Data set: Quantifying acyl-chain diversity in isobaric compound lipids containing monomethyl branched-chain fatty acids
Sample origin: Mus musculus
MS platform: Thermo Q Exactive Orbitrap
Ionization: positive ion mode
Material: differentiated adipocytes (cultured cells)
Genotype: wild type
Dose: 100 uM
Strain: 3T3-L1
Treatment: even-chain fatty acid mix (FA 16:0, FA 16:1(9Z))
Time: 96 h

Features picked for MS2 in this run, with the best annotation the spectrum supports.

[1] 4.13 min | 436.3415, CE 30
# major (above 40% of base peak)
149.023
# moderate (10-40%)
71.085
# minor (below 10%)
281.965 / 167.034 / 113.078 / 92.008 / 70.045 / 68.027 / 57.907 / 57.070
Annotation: Assigned ions: 149.023 C8H5O3+, 71.085 C5H11+. C26H46NO4+; most likely C26H42O4 as [M+NH4]+. No structure assigned. (p = 0.91).
Possible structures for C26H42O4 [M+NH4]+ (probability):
  Dinonyl phthalate, CCCCCCCCCOC(=O)c1ccccc1C(=O)OCCCCCCCCC: 11%
  Octyl decyl phthalate, CCCCCCCCCCOC(=O)c1ccccc1C(=O)OCCCCCCCC: 5%
  1-O-heptyl 2-O-undecyl benzene-1,2-dicarboxylate, CCCCCCCCCCCOC(=O)c1ccccc1C(=O)OCCCCCCC: 4%
  bis(2-ethylheptyl) benzene-1,2-dicarboxylate, CCCCCC(CC)COC(=O)c1ccccc1C(=O)OCC(CC)CCCCC: 3%
  something else: 77%

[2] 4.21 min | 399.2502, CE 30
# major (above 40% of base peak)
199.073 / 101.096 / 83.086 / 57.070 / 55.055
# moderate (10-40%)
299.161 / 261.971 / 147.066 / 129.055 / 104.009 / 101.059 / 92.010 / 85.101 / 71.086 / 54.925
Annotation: Main product ions: 299.161 C12H28O6P+, 199.073 C6H16O5P+, 101.096 C6H13O+, 83.086 C6H11+, 57.070 C4H9+, 55.055 C4H7+. Best structure, with high confidence: Tri(butoxyethyl)phosphate, CCCCOCCOP(=O)(OCCOCCCC)OCCOCCCC (C18H39O7P, [M+H]+). (p = 0.95).
Possible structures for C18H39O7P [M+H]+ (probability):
  Tri(butoxyethyl)phosphate, CCCCOCCOP(=O)(OCCOCCCC)OCCOCCCC: 95%
  something else: 5%

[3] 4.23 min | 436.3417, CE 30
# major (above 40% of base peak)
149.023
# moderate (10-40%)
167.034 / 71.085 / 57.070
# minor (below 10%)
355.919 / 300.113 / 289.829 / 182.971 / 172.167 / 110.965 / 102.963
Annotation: Peaks explained: 167.034 C8H7O4+, 149.023 C8H5O3+, 71.085 C5H11+. C26H46NO4+; most likely C26H42O4 as [M+NH4]+. No structure assigned. (p = 0.90).
Possible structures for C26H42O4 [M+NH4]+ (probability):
  Dinonyl phthalate, CCCCCCCCCOC(=O)c1ccccc1C(=O)OCCCCCCCCC: 11%
  Octyl decyl phthalate, CCCCCCCCCCOC(=O)c1ccccc1C(=O)OCCCCCCCC: 5%
  1-O-heptyl 2-O-undecyl benzene-1,2-dicarboxylate, CCCCCCCCCCCOC(=O)c1ccccc1C(=O)OCCCCCCC: 4%
  bis(2-ethylheptyl) benzene-1,2-dicarboxylate, CCCCCC(CC)COC(=O)c1ccccc1C(=O)OCC(CC)CCCCC: 3%
  something else: 77%

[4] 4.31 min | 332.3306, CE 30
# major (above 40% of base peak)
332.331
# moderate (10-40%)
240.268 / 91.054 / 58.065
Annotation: Peaks explained: 240.268 C16H34N+, 91.054 C7H7+, 58.065 C3H8N+. [M]+ of C23H42N: Benzyl-dimethyl-tetradecylammonium, CCCCCCCCCCCCCC[N+](C)(C)Cc1ccccc1, or an isomer much like it. Likely class: Benzene and substituted derivatives. (p = 0.97).
Possible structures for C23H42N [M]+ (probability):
  Benzyl-dimethyl-tetradecylammonium, CCCCCCCCCCCCCC[N+](C)(C)Cc1ccccc1: 97%
  something else: 3%

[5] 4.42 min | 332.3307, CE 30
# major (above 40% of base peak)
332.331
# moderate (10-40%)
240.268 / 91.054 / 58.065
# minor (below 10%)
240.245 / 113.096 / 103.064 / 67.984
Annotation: Assigned ions: 240.268 C16H34N+, 91.054 C7H7+, 58.065 C3H8N+. The ion is C23H42N+. (p = 1.00)

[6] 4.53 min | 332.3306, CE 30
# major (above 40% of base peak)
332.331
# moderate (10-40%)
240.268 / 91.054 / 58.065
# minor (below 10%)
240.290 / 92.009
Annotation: Fragments: 240.268 C16H34N+, 91.054 C7H7+, 58.065 C3H8N+. The ion is C23H42N+. (p = 1.00)

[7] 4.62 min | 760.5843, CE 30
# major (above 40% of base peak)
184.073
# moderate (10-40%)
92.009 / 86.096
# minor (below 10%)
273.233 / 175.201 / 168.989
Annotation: Peaks explained: 184.073 C5H15NO4P+, 168.989 C3H6O6P+, 86.096 C5H12N+. [M+H]+ of PC 34:1, C42H82NO8P (rule-based lipid annotation).

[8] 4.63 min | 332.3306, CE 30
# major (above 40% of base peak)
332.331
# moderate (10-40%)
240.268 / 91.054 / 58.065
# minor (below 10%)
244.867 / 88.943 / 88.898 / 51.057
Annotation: Fragments: 240.268 C16H34N+, 91.054 C7H7+, 58.065 C3H8N+. [M]+ of C23H42N: Benzyl-dimethyl-tetradecylammonium, CCCCCCCCCCCCCC[N+](C)(C)Cc1ccccc1, or an isomer much like it. Likely class: Benzene and substituted derivatives. (p = 0.94).
Possible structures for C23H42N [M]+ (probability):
  Benzyl-dimethyl-tetradecylammonium, CCCCCCCCCCCCCC[N+](C)(C)Cc1ccccc1: 94%
  something else: 6%

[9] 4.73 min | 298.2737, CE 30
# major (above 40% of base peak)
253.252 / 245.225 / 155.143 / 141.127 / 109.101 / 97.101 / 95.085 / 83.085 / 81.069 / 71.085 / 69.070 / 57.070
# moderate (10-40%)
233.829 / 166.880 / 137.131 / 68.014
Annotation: Fragment formulas: 141.127 C9H17O+, 97.101 C7H13+, 95.085 C7H11+, 83.085 C6H11+, 81.069 C6H9+, 57.070 C4H9+. The ion is C18H36NO2+. (p = 1.00)

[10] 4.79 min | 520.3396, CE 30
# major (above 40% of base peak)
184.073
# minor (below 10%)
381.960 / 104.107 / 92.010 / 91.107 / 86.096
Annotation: Assigned ions: 184.073 C5H15NO4P+, 86.096 C5H12N+. Level 3: LPC 18:2 | C26H50NO7P | [M+H]+.

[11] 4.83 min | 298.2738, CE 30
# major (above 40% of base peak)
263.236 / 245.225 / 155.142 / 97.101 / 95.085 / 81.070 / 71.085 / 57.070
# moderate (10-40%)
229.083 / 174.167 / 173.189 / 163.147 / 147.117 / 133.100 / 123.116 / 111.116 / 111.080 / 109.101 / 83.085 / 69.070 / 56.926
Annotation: Fragment formulas: 95.085 C7H11+, 81.070 C6H9+, 71.085 C5H11+, 57.070 C4H9+. The ion is C18H36NO2+. (p = 1.00)

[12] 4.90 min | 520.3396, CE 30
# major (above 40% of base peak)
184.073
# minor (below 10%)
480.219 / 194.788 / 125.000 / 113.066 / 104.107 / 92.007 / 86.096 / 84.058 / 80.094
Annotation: [M+H]+ of LPC 18:2, C26H50NO7P (rule-based lipid annotation). Double-bond position and branching are not determined.

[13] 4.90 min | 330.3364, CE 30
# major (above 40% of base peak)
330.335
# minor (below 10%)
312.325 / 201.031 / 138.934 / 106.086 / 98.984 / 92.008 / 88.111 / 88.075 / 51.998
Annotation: The ion is C20H44NO2+. (p = 1.00)

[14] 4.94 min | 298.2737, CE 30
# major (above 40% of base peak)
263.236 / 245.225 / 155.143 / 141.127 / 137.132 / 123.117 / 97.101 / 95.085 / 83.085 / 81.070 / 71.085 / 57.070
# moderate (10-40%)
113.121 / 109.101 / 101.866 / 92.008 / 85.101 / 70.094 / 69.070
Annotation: Assigned ions: 141.127 C9H17O+, 95.085 C7H11+, 81.070 C6H9+. The ion is C18H36NO2+. (p = 1.00)

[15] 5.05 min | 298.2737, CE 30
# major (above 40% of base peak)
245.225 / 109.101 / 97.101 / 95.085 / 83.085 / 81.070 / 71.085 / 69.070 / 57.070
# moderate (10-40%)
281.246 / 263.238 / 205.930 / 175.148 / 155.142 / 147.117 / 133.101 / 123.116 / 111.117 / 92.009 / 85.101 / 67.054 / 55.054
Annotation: Peaks explained: 95.085 C7H11+, 83.085 C6H11+, 81.070 C6H9+, 57.070 C4H9+. The ion is C18H36NO2+. (p = 1.00)

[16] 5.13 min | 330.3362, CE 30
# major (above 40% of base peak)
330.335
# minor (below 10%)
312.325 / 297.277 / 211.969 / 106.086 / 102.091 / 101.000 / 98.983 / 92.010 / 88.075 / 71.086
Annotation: Fragments: 312.325 C20H42NO+, 71.086 C5H11+. The ion is C20H44NO2+. Likely class: Fatty Acyls. (p = 1.00)

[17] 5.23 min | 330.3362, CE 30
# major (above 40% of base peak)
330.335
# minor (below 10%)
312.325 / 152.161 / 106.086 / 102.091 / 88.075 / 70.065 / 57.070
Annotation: The ion is C20H44NO2+. (p = 1.00)

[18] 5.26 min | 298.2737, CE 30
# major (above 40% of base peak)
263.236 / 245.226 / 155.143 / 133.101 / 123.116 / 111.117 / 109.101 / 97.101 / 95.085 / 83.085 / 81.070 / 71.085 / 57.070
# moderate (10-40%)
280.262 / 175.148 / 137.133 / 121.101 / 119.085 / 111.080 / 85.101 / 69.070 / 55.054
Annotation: Assigned ions: 109.101 C8H13+, 97.101 C7H13+, 95.085 C7H11+, 83.085 C6H11+, 81.070 C6H9+, 57.070 C4H9+. The ion is C18H36NO2+. (p = 1.00)

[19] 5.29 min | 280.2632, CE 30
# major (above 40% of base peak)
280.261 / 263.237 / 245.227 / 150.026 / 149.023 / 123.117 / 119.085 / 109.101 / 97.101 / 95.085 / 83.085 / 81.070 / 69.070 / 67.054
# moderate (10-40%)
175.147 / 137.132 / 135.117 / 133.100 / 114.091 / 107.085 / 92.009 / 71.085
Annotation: Fragment formulas: 95.085 C7H11+, 81.070 C6H9+. The ion is C18H34NO+. (p = 0.98)

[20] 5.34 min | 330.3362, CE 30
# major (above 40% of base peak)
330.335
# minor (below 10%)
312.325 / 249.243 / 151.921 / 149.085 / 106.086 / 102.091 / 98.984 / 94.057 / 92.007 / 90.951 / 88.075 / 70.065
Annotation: The ion is C20H44NO2+. (p = 1.00)

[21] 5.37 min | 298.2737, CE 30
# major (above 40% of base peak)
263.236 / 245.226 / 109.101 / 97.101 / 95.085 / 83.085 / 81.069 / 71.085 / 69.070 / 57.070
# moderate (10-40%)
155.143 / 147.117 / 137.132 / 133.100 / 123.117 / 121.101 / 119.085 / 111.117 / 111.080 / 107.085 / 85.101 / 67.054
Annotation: Main product ions: 97.101 C7H13+, 95.085 C7H11+. The ion is C18H36NO2+. (p = 1.00)

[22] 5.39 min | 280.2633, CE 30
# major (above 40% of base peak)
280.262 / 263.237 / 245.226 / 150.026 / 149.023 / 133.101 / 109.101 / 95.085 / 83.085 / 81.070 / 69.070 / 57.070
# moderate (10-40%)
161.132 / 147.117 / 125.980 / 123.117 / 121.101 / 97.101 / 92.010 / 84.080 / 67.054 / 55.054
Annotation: Fragments: 83.085 C6H11+, 81.070 C6H9+. The ion is C18H34NO+. (p = 0.98)

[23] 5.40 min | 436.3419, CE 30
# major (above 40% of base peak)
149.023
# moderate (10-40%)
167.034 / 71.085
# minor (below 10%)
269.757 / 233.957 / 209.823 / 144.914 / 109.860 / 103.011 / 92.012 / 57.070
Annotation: C26H46NO4+; most likely C26H42O4 as [M+NH4]+. No structure assigned. (p = 0.91).
Possible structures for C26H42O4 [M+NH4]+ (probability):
  Dinonyl phthalate, CCCCCCCCCOC(=O)c1ccccc1C(=O)OCCCCCCCCC: 11%
  Octyl decyl phthalate, CCCCCCCCCCOC(=O)c1ccccc1C(=O)OCCCCCCCC: 5%
  1-O-heptyl 2-O-undecyl benzene-1,2-dicarboxylate, CCCCCCCCCCCOC(=O)c1ccccc1C(=O)OCCCCCCC: 4%
  bis(2-ethylheptyl) benzene-1,2-dicarboxylate, CCCCCC(CC)COC(=O)c1ccccc1C(=O)OCC(CC)CCCCC: 3%
  something else: 77%

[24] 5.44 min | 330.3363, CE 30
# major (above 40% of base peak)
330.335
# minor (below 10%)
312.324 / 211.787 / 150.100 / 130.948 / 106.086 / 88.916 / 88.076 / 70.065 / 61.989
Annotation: The ion is C20H44NO2+. (p = 1.00)

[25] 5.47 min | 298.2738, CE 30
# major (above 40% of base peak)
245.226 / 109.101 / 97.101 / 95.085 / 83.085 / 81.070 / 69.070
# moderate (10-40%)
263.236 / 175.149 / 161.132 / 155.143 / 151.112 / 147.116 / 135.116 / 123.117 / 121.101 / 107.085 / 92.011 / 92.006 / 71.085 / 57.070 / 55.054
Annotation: Fragments: 95.085 C7H11+, 81.070 C6H9+. The ion is C18H36NO2+. (p = 1.00)
